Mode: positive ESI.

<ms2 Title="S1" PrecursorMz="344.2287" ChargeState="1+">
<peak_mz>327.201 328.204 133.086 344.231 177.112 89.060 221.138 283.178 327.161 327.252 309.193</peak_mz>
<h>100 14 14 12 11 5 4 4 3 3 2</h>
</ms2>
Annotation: C14H30O8, seen as [M+NH4]+; assigned to heptaethylene glycol, OCCOCCOCCOCCOCCOCCOCCO. Likely class: Organooxygen compounds. (p = 0.96). Eluted at 2.2 min.
Possible structures for C14H30O8 [M+NH4]+ (probability): heptaethylene glycol, OCCOCCOCCOCCOCCOCCOCCO: 0.96 | none of these: 0.04

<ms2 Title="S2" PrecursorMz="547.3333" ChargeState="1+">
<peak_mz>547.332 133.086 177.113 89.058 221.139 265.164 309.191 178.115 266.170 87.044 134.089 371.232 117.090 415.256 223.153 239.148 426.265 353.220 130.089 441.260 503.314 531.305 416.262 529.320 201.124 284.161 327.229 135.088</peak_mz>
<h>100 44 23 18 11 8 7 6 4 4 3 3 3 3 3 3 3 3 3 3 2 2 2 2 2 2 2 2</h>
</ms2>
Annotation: Fragment formulas: 177.113 C8H17O4+, 133.086 C6H13O3+. Ion formula C24H51O13+; adduct and structure open. Likely class: Organooxygen compounds. (p = 0.99). Eluted at 2.9 min.

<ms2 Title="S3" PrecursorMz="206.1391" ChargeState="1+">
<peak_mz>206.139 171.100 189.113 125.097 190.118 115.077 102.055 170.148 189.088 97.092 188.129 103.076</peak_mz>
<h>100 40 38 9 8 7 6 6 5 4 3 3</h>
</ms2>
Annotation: Fragments: 189.113 C9H17O4+, 188.129 C9H18NO3+, 171.100 C9H15O3+, 125.097 C8H13O+. Ion formula C9H20NO4+; adduct and structure open. Likely class: Fatty Acyls. (p = 1.00). Eluted at 3.1 min.

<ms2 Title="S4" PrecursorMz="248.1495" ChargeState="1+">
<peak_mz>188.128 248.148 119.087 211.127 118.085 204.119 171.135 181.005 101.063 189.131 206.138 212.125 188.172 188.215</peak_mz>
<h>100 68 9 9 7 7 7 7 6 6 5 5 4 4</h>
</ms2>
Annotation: Ion C11H22NO5+, likely [M+H]+ of C11H21NO5; structure open. (p = 0.91). Eluted at 2.5 min.
Possible structures for C11H21NO5 [M+H]+ (probability): 3-[(2,4-dihydroxy-3,3-dimethylbutanoyl)amino]propyl acetate, CC(=O)OCCCNC(=O)C(O)C(C)(C)CO: 0.16 | CC(=O)OCC(C)(C)C(O)C(=O)NCCCO (in silico): 0.04 | none of these: 0.80

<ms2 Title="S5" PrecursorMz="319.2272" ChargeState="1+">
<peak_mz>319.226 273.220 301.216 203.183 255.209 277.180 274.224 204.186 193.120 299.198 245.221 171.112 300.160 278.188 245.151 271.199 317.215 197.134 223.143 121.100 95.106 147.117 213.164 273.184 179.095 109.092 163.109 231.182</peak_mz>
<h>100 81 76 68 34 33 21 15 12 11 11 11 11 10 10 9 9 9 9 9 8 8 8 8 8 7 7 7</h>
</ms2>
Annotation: Fragment formulas: 301.216 C20H29O2+, 273.220 C19H29O+, 255.209 C19H27+. Ion formula C20H31O3+; adduct and structure open. (p = 0.99). Eluted at 4.3 min.
Possible structures for C20H30O3 [M+H]+ (probability): Isosteviol, CC12CCC3C(CCC4C(C)(C(=O)O)CCCC34C)(CC1=O)C2: 0.13 | none of these: 0.87

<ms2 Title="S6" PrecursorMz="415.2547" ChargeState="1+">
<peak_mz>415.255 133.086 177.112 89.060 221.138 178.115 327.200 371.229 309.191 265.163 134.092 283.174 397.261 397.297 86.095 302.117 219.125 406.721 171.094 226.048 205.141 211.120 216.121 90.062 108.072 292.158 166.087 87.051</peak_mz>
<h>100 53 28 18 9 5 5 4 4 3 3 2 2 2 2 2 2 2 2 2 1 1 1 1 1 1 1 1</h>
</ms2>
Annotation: Formula C18H38O10, ion [M+H]+. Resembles Nonaethylene glycol (OCCOCCOCCOCCOCCOCCOCCOCCOCCO) but not peak for peak; possibly an isomer. (Organic oxygen compounds / Organooxygen compounds). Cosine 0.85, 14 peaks. Eluted at 2.6 min.

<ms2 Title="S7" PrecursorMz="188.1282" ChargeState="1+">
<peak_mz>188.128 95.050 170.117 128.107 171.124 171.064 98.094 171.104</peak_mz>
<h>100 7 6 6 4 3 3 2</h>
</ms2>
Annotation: Fragments: 170.117 C9H16NO2+, 128.107 C7H14NO+, 95.050 C6H7O+. Ion formula C9H18NO3+; adduct and structure open. (p = 0.96). Eluted at 0.8 min.

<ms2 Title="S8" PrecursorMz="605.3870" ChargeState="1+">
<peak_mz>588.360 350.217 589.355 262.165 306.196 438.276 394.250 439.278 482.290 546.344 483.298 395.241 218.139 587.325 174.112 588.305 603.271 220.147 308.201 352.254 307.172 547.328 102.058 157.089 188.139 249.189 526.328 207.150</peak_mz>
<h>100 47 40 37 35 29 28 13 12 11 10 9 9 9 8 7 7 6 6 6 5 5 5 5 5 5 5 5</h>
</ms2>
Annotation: Ion formula C26H57N2O13+; adduct and structure open. This ion alone may not settle the call. (p = 0.94). Eluted at 2.9 min.

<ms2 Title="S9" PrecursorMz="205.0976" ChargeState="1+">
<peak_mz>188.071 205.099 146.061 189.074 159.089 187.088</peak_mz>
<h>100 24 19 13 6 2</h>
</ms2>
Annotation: Ion formula C11H13N2O2+; adduct and structure open. Likely class: Indoles and derivatives. (p = 1.00). Eluted at 1.3 min.

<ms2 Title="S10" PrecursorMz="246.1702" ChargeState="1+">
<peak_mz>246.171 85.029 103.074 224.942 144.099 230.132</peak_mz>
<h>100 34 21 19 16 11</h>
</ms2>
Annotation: Fragment formulas: 103.074 C5H11O2+, 85.029 C4H5O2+. Ion formula C12H24NO4+; adduct and structure open. Likely class: Fatty Acyls. (p = 0.93). Eluted at 2.0 min.

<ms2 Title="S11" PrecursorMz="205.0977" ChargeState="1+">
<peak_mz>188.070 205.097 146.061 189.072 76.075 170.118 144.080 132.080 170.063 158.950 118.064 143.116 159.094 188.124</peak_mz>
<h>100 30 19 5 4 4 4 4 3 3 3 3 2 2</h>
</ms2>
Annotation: Neutral losses: H3N (ammonia) to 188.070. [M+H]+ of Tryptophan (C11H12N2O2); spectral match. c1ccc2c(CC(N)C(=O)O)c[nH]c2c1 Alternative with the same formula: O=C(O)CNCc1c[nH]c2ccccc12. Compound class: Organoheterocyclic compounds > Indoles and derivatives. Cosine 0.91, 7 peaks. Eluted at 1.5 min.

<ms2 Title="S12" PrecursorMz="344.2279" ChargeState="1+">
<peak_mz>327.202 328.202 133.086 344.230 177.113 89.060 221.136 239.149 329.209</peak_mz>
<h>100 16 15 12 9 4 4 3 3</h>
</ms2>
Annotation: Fragments: 327.202 C14H31O8+, 133.086 C6H13O3+. C14H30O8, seen as [M+NH4]+; assigned to heptaethylene glycol, OCCOCCOCCOCCOCCOCCOCCO. Likely class: Organooxygen compounds. (p = 0.97). Eluted at 2.3 min.
Possible structures for C14H30O8 [M+NH4]+ (probability): heptaethylene glycol, OCCOCCOCCOCCOCCOCCOCCO: 0.97 | none of these: 0.03

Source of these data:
Species: Homo sapiens
MS platform: maXis
Preparation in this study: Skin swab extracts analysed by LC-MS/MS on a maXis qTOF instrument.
Material: skin swab extract
Dataset: skin swabs
